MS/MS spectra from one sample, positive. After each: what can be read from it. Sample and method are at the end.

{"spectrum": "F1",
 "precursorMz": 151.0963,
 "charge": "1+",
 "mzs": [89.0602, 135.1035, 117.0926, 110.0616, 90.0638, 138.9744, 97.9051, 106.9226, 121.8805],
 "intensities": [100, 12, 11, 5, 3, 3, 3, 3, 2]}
C6H15O4+; most likely C6H14O4 as [M+H]+. No structure assigned. Likely class: Organooxygen compounds. Elutes at 0.4 min.
Candidates for C6H14O4 [M+H]+, with the chance of each: Triethylene glycol, OCCOCCOCCO (0.49); none of these (0.51)
Annotated peaks: 89.0602 C4H9O2+ loss of C2H6O2

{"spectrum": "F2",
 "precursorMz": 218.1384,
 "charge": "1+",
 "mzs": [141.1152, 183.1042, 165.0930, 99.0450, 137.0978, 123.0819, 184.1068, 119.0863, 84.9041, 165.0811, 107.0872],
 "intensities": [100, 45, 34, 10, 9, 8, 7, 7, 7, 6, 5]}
The ion is C10H20NO4+. Elutes at 0.4 min.
Annotated peaks: 99.0450 C5H7O2+ loss of C5H13NO2; 119.0863 C9H11+ loss of CH9NO4

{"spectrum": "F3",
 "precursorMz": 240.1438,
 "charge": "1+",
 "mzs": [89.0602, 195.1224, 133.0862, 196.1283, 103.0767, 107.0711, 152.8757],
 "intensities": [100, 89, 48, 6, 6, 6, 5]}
The ion is C9H22NO6+. Likely class: Carboxylic acids and derivatives. Elutes at 5.8 min.
Annotated peaks: 89.0602 C4H9O2+ loss of C5H13NO4; 107.0711 C4H11O3+ loss of C5H11NO3; 133.0862 C6H13O3+ loss of C3H9NO3; 195.1224 C8H19O5+ loss of CH3NO

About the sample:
Mass spectrometer: Orbitrap (Q-Exactive)
Study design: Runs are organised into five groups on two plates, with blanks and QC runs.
This injection: run type: blank
Repository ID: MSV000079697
